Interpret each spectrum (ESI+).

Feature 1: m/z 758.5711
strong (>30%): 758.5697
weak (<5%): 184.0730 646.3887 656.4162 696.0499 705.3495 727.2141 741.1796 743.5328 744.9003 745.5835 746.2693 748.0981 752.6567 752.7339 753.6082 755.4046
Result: Fragments are those of a phosphatidylcholine. Mass fits PC 34:2, C42H80NO8P, as [M+H]+. tR 900 s.
Peak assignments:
  184.0730 C5H15NO4P+
  758.5697 precursor

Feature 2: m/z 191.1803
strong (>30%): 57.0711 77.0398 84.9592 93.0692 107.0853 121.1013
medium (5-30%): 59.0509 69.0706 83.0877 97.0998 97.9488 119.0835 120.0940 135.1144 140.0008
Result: The ion is C14H23+. tR 914 s.
Peak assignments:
  57.0711 C4H9+ (loss of C10H14)
  69.0706 C5H9+ (loss of C9H14)
  77.0398 C6H5+ (loss of C8H18)
  93.0692 C7H9+ (loss of C7H14)
  107.0853 C8H11+ (loss of C6H12)
  120.0940 C9H12+•
  121.1013 C9H13+ (loss of C5H10)

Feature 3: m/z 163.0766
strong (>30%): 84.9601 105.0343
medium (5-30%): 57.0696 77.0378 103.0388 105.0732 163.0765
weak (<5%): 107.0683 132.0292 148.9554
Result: The ion is C10H11O2+. tR 929 s.
Peak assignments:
  77.0378 C6H5+ (loss of C4H6O2)
  105.0343 C7H5O+ (loss of C3H6O)
  163.0765 precursor
Structure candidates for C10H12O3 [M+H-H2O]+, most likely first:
  2-hydroxypropyl benzoate, CC(O)COC(=O)c1ccccc1 (6%)
  3-hydroxypropyl benzoate, O=C(OCCCO)c1ccccc1 (4%)
  something else (90%)

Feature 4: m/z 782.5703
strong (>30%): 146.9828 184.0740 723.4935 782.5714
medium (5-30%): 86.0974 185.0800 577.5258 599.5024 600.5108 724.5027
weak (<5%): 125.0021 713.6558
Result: C42H82NO8P, [M+Na]+: PC 34:1 or an isomer (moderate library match). Belongs to phosphatidylcholine. tR 931 s.
Peak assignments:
  86.0974 C5H12N+
  146.9828 C2H5NaO4P+
  723.4935 C39H73NaO8P+ (loss of C3H9N)
  782.5714 precursor

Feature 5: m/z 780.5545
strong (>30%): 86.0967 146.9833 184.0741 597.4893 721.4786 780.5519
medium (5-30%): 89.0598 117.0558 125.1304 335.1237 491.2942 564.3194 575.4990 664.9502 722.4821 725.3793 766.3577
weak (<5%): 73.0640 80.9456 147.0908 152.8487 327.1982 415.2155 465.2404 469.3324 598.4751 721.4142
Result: Likely formula C42H80NO8P ([M+Na]+, ion C42H80NNaO8P+). Class: Glycerophospholipids. tR 941 s.
Peak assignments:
  73.0640 C4H9O+
  86.0967 C5H12N+
  117.0558 C5H9O3+
  146.9833 C2H5NaO4P+
  327.1982 C21H27O3+
  335.1237 C12H25NaO7P+
  465.2404 C23H39NaO6P+
  491.2942 C26H45NaO5P+
  721.4786 C39H71NaO8P+ (loss of C3H9N)
  780.5519 precursor

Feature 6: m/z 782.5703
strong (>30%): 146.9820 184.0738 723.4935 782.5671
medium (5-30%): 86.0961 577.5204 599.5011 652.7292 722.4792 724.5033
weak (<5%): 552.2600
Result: The ion is C42H82NNaO8P+. Class: Glycerophospholipids. tR 962 s.
Peak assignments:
  86.0961 C5H12N+
  146.9820 C2H5NaO4P+
  723.4935 C39H73NaO8P+ (loss of C3H9N)
  782.5671 precursor

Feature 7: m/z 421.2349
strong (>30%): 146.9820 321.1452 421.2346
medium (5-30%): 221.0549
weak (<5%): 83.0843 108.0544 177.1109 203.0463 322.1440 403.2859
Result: Likely formula C18H39O7P ([M+Na]+, ion C18H39NaO7P+). Class: Organic phosphoric acids and derivatives. tR 965 s.
Peak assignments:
  146.9820 C2H5NaO4P+
  221.0549 C6H15NaO5P+
  321.1452 C12H27NaO6P+ (loss of C6H12O)
  421.2346 precursor
Structure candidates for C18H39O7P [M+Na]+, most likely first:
  Tri(butoxyethyl)phosphate, CCCCOCCOP(=O)(OCCOCCCC)OCCOCCCC (17%)
  something else (83%)

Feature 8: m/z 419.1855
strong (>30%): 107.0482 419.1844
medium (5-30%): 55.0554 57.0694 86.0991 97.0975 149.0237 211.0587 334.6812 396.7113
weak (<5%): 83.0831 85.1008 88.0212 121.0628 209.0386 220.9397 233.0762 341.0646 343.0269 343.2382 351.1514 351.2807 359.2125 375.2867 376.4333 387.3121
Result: The ion is C24H28NaO5+. This ion alone may not settle the call. tR 973 s.
Peak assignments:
  55.0554 C4H7+
  57.0694 C4H9+
  85.1008 C6H13+
  107.0482 C5H8NaO+
  121.0628 C6H10NaO+
  149.0237 C8H5O3+
  211.0587 C8H12NaO5+
  419.1844 precursor

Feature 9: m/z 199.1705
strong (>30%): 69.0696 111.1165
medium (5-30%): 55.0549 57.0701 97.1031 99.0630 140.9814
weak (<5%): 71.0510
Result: The ion is C12H23O2+. tR 981 s.
Peak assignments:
  55.0549 C4H7+ (loss of C8H16O2)
  57.0701 C4H9+ (loss of C8H14O2)
  69.0696 C5H9+ (loss of C7H14O2)
  111.1165 C8H15+ (loss of C4H8O2)
Structure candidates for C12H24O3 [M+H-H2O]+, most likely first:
  CC(C)C(=O)OCC(C)(C)C(O)C(C)C (16%)
  something else (84%)

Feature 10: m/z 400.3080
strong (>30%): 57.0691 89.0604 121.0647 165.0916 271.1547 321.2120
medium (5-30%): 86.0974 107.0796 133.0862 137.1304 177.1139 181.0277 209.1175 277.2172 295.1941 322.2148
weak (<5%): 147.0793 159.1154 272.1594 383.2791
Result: The ion is C22H42NO5+. Class: Benzene and substituted derivatives. tR 989 s.
Peak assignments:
  57.0691 C4H9+
  121.0647 C8H9O+
  165.0916 C10H13O2+
  209.1175 C12H17O3+ (loss of C10H25NO2)
  271.1547 C14H23O5+ (loss of C8H19N)
  383.2791 C22H39O5+ (loss of NH3)

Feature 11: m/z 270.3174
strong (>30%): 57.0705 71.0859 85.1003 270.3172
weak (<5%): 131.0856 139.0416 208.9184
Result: The ion is C18H40N+. Class: Organonitrogen compounds. tR 993 s.
Peak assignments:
  57.0705 C4H9+
  71.0859 C5H11+ (loss of C13H29N)
  85.1003 C6H13+ (loss of C12H27N)
  270.3172 precursor

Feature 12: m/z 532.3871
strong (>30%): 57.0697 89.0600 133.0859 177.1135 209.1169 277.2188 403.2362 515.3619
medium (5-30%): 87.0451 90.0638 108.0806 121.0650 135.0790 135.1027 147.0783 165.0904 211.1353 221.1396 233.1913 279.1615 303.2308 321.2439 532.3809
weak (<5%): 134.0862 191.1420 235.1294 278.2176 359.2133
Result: The ion is C28H54NO8+. Class: Benzene and substituted derivatives. tR 994 s.
Peak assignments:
  57.0697 C4H9+
  87.0451 C4H7O2+
  121.0650 C8H9O+
  135.1027 C6H15O3+
  165.0904 C10H13O2+
  209.1169 C12H17O3+
  233.1913 C16H25O+
  277.2188 C18H29O2+
  279.1615 C16H23O4+
  403.2362 C20H35O8+ (loss of C8H19N)
  515.3619 C28H51O8+ (loss of NH3)
  532.3809 precursor

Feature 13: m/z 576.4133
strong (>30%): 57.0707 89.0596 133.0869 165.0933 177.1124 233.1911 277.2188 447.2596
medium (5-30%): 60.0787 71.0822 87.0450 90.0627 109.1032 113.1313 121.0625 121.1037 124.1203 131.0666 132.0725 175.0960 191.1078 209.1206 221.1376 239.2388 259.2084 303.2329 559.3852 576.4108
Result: The ion is C30H58NO9+. tR 995 s.
Peak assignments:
  57.0707 C4H9+
  87.0450 C4H7O2+
  89.0596 C4H9O2+
  133.0869 C6H13O3+
  175.0960 C8H15O4+
  177.1124 C8H17O4+
  191.1078 C12H15O2+
  209.1206 C15H15N+•
  221.1376 C10H21O5+
  233.1911 C16H25O+
  239.2388 C16H31O+
  277.2188 C18H29O2+
  303.2329 C20H31O2+
  447.2596 C22H39O9+ (loss of C8H19N)
  559.3852 C30H55O9+ (loss of NH3)
  576.4108 precursor

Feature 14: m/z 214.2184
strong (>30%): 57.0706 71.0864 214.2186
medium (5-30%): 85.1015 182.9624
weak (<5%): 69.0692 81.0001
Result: The ion is C13H28NO+. tR 1006 s.
Peak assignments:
  57.0706 C4H9+ (loss of C9H19NO)
  69.0692 C5H9+ (loss of C8H19NO)
  71.0864 C5H11+ (loss of C8H17NO)
  85.1015 C6H13+ (loss of C7H15NO)
  214.2186 precursor

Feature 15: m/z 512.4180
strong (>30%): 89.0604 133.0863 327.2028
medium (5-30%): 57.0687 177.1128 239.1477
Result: Likely formula C26H54O8 ([M+NH4]+, ion C26H58NO8+). Class: Organooxygen compounds. tR 1036 s.
Peak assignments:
  89.0604 C4H9O2+
  133.0863 C6H13O3+
  177.1128 C8H17O4+
  239.1477 C10H23O6+
  327.2028 C14H31O8+ (loss of C12H27N)
Structure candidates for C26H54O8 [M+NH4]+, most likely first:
  Dodecylheptaglycol, CCCCCCCCCCCCOCCOCCOCCOCCOCCOCCOCCO (30%)
  CCCCCCCCCCC(C)OCCOCCOCCOCCOCCOCCOCCO (in silico) (5%)
  something else (65%)

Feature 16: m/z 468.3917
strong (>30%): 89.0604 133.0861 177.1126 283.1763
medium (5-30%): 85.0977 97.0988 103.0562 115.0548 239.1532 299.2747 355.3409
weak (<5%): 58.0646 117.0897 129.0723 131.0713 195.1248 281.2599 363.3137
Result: Likely formula C24H50O7 ([M+NH4]+, ion C24H54NO7+). Class: Organooxygen compounds. tR 1037 s.
Peak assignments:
  115.0548 C9H7+
  131.0713 C6H11O3+
  283.1763 C12H27O7+ (loss of C12H27N)
Structure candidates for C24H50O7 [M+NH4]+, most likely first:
  Hexaethylene glycol monododecyl ether, CCCCCCCCCCCCOCCOCCOCCOCCOCCOCCO (12%)
  CCCCCCCCCCC(C)OCCOCCOCCOCCOCCOCCO (in silico) (6%)
  CCCCCCCC(CCCC)OCCOCCOCCOCCOCCOCCO (4%)
  something else (78%)

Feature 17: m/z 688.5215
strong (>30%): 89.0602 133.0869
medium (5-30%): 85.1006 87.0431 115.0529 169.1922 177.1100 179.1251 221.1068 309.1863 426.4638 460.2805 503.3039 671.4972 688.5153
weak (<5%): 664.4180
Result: Likely formula C34H70O12 ([M+NH4]+, ion C34H74NO12+). Class: Organooxygen compounds. tR 1044 s.
Peak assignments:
  85.1006 C6H13+
  87.0431 C4H7O2+
  89.0602 C4H9O2+
  133.0869 C6H13O3+
  309.1863 C21H25O2+
  503.3039 C22H47O12+ (loss of C12H27N)
  671.4972 C34H71O12+ (loss of NH3)
  688.5153 precursor
Structure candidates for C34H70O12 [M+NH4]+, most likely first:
  CCCCCCCCCCCCOCCOCCOCCOCCOCCOCCOCCOCCOCCOCCOCCO (36%)
  CCCCCCCCCCC(C)OCCOCCOCCOCCOCCOCCOCCOCCOCCOCCOCCO (in silico) (4%)
  something else (60%)

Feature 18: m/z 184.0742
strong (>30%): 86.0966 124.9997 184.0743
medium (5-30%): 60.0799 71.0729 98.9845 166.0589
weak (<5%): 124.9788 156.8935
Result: The ion is C5H15NO4P+. tR 1055 s.
Peak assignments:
  60.0799 C3H10N+ (loss of C2H5O4P)
  86.0966 C5H12N+ (loss of H3PO4)
  98.9845 H4O4P+ (loss of C5H11N)
  124.9997 C2H6O4P+ (loss of C3H9N)
  184.0743 precursor

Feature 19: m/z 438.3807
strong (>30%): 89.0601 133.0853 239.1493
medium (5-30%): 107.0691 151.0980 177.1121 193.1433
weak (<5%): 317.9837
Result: Likely formula C23H48O6 ([M+NH4]+, ion C23H52NO6+). Class: Organooxygen compounds. tR 1059 s.
Peak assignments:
  151.0980 C6H15O4+
  193.1433 C9H21O4+
  239.1493 C10H23O6+ (loss of C13H29N)
Structure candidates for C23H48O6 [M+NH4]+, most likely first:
  2-[2-[2-[2-(2-tridecoxyethoxy)ethoxy]ethoxy]ethoxy]ethanol, CCCCCCCCCCCCCOCCOCCOCCOCCOCCO (22%)
  CCCCCCCCCCCC(C)OCCOCCOCCOCCOCCO (in silico) (5%)
  something else (73%)

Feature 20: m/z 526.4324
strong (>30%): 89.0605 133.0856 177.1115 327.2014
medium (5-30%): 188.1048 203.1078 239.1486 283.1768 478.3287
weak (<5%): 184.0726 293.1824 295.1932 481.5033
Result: Likely formula C27H56O8 ([M+NH4]+, ion C27H60NO8+). Class: Organooxygen compounds. tR 1060 s.
Peak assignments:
  203.1078 C13H15O2+
  239.1486 C10H23O6+
  283.1768 C12H27O7+
  327.2014 C14H31O8+ (loss of C13H29N)
Structure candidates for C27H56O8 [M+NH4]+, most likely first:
  CCCCCCCCCCCCCOCCOCCOCCOCCOCCOCCOCCO (19%)
  CCCCCCCCCCCC(C)OCCOCCOCCOCCOCCOCCOCCO (in silico) (10%)
  something else (71%)

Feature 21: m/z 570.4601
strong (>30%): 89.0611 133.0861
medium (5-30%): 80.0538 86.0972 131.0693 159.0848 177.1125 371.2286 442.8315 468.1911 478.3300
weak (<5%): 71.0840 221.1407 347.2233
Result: Likely formula C29H60O9 ([M+NH4]+, ion C29H64NO9+). Class: Organooxygen compounds. tR 1061 s.
Peak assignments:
  89.0611 C4H9O2+
  133.0861 C6H13O3+
  177.1125 C8H17O4+
  371.2286 C16H35O9+ (loss of C13H29N)
Structure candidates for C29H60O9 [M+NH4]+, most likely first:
  CCCCCCCCCCCC(C)OCCOCCOCCOCCOCCOCCOCCOCCO (26%)
  CCCCCCCCCCCCCOCCOCCOCCOCCOCCOCCOCCOCCO (14%)
  CCCCCCCCCCC(CC)OCCOCCOCCOCCOCCOCCOCCOCCO (in silico) (4%)
  CCCCCCC(CCCCCC)OCCOCCOCCOCCOCCOCCOCCOCCO (in silico) (3%)
  something else (53%)

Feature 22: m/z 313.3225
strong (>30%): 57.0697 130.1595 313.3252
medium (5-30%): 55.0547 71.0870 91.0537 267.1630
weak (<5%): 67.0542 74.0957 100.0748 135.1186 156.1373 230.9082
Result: Likely formula C19H40N2O ([M+H]+, ion C19H41N2O+). Class: Organic carbonic acids and derivatives. tR 1067 s.
Peak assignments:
  55.0547 C4H7+
  57.0697 C4H9+
  67.0542 C5H7+
  74.0957 C4H12N+
  91.0537 C7H7+
  100.0748 C5H10NO+
  130.1595 C8H20N+ (loss of C11H21NO)
  313.3252 precursor
Structure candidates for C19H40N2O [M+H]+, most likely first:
  1,1-dibutyl-3-decylurea, CCCCCCCCCCNC(=O)N(CCCC)CCCC (28%)
  something else (72%)

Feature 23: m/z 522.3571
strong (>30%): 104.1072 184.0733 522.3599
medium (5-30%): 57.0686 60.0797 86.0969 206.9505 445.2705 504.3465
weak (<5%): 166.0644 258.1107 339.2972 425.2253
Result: lysophosphatidylcholine; LPC 18:1; C26H52NO7P; [M+H]+. tR 1068 s.
Peak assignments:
  86.0969 C5H12N+
  104.1072 C5H14NO+
  184.0733 C5H15NO4P+
  258.1107 C8H21NO6P+
  445.2705 C23H42O6P+ (loss of C3H11NO)
  504.3465 C26H51NO6P+ (loss of H2O)
  522.3599 precursor

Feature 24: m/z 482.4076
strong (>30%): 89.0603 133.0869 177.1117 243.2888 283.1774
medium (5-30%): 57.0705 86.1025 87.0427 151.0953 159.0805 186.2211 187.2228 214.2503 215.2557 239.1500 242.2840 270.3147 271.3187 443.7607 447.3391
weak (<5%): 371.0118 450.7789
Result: Likely formula C25H52O7 ([M+NH4]+, ion C25H56NO7+). Class: Organooxygen compounds. tR 1068 s.
Peak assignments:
  57.0705 C4H9+
  159.0805 C11H11O+
  186.2211 C12H28N+
  239.1500 C10H23O6+
  242.2840 C16H36N+
  270.3147 C18H40N+
  283.1774 C12H27O7+ (loss of C13H29N)
Structure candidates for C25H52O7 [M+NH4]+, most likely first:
  CCCCCCCCCCCCCOCCOCCOCCOCCOCCOCCO (50%)
  something else (50%)

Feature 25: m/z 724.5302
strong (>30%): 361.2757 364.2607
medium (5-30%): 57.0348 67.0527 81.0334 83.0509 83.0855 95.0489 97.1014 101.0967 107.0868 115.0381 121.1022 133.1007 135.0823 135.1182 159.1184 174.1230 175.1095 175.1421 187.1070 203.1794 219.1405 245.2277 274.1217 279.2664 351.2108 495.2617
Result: The ion is C41H75NO7P+. Class: Glycerophospholipids. tR 1071 s.
Peak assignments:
  57.0348 C3H5O+
  81.0334 C5H5O+
  83.0855 C6H11+
  95.0489 C6H7O+
  97.1014 C7H13+
  101.0967 C6H13O+
  107.0868 C8H11+
  115.0381 C5H7O3+
  121.1022 C9H13+
  133.1007 C10H13+
  135.1182 C10H15+
  159.1184 C12H15+
  203.1794 C15H23+
  245.2277 C18H29+
  361.2757 C23H37O3+
  364.2607 C18H39NO4P+

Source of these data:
MS platform: 6545 Q-TOF LC/MS
Run type: pooled QC
Dataset: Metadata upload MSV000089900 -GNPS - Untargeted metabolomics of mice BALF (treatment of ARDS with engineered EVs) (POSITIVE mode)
Tags: BALF, Mouse, ARDS, Extracellular vesicles
Repository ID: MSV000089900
